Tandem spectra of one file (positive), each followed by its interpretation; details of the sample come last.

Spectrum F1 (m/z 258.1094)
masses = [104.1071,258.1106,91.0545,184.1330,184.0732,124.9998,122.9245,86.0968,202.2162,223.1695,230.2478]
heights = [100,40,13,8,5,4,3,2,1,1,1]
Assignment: Ion formula C8H21NO6P+; adduct and structure open. Class: Glycerophospholipids. Observed at 63 s. Energy setting: 25.

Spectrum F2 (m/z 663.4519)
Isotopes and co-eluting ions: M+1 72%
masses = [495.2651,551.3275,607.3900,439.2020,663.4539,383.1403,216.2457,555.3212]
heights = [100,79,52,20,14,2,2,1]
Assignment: Putatively Tris(2,4-di-tert-butylphenyl)phosphate (C42H63O4P, [M+H]+): C(C)(C)(C)c1ccc(OP(=O)(Oc2ccc(C(C)(C)C)cc2C(C)(C)C)Oc2ccc(C(C)(C)C)cc2C(C)(C)C)c(C(C)(C)C)c1. Belongs to Organic acids and derivatives / Organic phosphoric acids and derivatives. Observed at 64 s. Energy setting: 25.

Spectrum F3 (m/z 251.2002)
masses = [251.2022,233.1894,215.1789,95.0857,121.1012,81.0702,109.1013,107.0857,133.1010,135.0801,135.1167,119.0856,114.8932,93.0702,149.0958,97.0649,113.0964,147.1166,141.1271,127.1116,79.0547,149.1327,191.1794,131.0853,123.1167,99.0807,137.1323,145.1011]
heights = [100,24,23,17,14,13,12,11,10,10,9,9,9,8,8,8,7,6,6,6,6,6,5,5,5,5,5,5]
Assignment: Ion formula C16H27O2+; adduct and structure open. Observed at 64 s. Energy setting: 25.

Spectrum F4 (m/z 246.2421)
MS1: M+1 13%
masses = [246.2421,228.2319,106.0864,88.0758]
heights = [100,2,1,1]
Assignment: Ion formula C14H32NO2+; adduct and structure open. Observed at 64 s. Energy setting: 25.

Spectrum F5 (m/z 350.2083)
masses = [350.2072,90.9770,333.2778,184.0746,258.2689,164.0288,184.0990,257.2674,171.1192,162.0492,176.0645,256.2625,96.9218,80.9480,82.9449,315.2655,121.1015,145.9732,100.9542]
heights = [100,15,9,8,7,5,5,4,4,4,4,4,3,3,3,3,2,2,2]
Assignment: Unassigned. Observed at 65 s. Energy setting: 25.

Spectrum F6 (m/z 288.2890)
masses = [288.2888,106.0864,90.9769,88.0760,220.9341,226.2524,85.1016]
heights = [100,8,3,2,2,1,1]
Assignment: Ion formula C17H38NO2+; adduct and structure open. Observed at 65 s. Energy setting: 25.

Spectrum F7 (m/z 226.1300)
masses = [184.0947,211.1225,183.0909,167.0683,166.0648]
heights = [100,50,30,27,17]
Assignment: Unknown. Observed at 66 s. Energy setting: 25.

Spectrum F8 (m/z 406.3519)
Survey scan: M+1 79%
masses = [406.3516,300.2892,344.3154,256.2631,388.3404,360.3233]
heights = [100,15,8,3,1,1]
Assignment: No confident match or formula. Observed at 69 s. Energy setting: 25.

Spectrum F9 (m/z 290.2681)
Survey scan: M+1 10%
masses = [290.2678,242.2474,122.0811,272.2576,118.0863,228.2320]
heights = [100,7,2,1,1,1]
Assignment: Ion C16H36NO3+, likely [M+H]+ of C16H35NO3; structure open. Observed at 71 s. Energy setting: 25.

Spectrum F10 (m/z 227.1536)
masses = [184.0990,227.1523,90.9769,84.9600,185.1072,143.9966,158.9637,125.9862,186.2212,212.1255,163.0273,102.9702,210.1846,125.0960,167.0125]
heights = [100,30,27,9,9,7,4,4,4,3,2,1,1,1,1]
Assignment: [M+H]+ of C15H18N2: N-Isopropyl-N-phenyl-p-phenylenediamine, CC(C)Nc1ccc(Nc2ccccc2)cc1. Class: Organonitrogen compounds. Observed at 72 s. Energy setting: 25.
Possible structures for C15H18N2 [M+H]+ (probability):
- N-Isopropyl-N-phenyl-p-phenylenediamine, CC(C)Nc1ccc(Nc2ccccc2)cc1 (0.96)
- not listed (0.04)

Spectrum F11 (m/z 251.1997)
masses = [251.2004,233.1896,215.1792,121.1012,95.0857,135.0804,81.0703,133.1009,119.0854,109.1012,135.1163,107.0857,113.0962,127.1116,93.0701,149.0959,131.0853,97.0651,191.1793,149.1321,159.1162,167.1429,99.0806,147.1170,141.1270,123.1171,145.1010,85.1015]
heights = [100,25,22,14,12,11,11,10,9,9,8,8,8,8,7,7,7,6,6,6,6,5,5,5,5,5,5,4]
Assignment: Ion formula C16H27O2+; adduct and structure open. Observed at 73 s. Energy setting: 25.

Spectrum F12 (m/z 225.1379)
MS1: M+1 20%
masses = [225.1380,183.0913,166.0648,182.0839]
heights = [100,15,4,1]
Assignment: Ion C15H17N2+, likely [M+H]+ of C15H16N2; structure open. Observed at 73 s. Energy setting: 25.

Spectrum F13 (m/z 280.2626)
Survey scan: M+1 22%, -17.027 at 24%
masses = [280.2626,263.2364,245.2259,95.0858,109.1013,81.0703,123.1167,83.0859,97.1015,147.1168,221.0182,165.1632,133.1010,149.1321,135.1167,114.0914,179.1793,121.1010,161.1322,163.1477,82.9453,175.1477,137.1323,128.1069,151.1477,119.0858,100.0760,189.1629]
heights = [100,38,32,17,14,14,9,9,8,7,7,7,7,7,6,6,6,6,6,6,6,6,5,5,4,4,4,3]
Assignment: Ion formula C18H34NO+; adduct and structure open. Observed at 76 s. Energy setting: 25.

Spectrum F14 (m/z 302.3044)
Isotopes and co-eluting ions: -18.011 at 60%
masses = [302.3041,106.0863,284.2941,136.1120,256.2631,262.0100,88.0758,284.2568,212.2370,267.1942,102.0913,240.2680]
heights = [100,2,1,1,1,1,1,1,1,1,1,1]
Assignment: Ion formula C18H40NO2+; adduct and structure open. Observed at 77 s. Energy setting: 25.
Possible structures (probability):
- stearic acid, CCCCCCCCCCCCCCCCCC(=O)O as [M+NH4]+ (0.30)
- 2,2'-(Tetradecylimino)diethanol, CCCCCCCCCCCCCCN(CCO)CCO as [M+H]+ (0.06)
- not listed (0.64)

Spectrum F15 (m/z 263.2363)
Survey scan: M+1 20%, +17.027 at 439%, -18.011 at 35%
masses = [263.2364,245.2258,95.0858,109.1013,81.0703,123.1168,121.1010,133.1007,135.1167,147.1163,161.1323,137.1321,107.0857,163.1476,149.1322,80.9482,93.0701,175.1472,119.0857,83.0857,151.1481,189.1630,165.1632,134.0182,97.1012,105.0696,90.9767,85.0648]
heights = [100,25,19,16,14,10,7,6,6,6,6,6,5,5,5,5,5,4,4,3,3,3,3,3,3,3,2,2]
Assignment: Ion formula C18H31O+; adduct and structure open. Class: Fatty Acyls. Observed at 77 s. Energy setting: 25.

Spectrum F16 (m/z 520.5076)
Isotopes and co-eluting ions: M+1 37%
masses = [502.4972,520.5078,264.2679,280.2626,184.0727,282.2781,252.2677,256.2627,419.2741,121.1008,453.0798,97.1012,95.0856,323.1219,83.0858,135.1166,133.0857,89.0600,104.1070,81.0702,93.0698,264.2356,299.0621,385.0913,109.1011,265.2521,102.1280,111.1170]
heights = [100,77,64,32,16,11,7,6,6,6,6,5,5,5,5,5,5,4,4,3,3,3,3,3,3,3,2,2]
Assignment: Head-group and chain ions give ceramide: Cer 18:1;O2/16:0, C34H67NO3, [M+H-H2O]+. Double-bond positions are not determined. Observed at 78 s. Energy setting: 25.

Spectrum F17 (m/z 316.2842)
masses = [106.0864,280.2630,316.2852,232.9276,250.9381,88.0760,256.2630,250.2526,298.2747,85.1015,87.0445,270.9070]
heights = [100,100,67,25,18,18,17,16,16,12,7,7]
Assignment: Ion formula C18H38NO3+; adduct and structure open. Observed at 78 s. Energy setting: 25.

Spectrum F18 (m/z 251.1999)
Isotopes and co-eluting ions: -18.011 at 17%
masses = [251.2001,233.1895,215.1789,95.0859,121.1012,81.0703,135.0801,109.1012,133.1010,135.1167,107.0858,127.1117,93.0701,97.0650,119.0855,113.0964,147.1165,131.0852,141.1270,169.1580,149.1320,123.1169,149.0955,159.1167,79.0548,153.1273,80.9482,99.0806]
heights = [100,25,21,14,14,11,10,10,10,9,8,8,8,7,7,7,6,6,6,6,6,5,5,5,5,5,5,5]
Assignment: Ion formula C16H27O2+; adduct and structure open. Observed at 80 s. Energy setting: 25.

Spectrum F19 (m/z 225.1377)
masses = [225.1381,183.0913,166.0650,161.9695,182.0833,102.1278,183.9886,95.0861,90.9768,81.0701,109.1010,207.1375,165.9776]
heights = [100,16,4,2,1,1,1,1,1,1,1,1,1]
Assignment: Ion C15H17N2+, likely [M+H]+ of C15H16N2; structure open. Observed at 80 s. Energy setting: 25.

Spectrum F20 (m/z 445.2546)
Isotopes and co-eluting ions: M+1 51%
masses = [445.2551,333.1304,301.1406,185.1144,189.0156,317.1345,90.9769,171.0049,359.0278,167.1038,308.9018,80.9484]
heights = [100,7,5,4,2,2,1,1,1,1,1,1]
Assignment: Ion C24H38NaO6+, likely [M+Na]+ of C24H38O6; structure open. Observed at 80 s. Energy setting: 25.

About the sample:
Sample origin: Homo sapiens
Instrument: ABI Sciex 6600 TripleTOF
Sample: strain: PLC/PRF/5 (PLC) hepatocellular carcinoma cell line; genotype: circLARP2 knockout; material: Cultured cells; chromatography: HILIC; ACQUITY UPLC BEH Amide (100 x 2.1mm,1.7um)
Title: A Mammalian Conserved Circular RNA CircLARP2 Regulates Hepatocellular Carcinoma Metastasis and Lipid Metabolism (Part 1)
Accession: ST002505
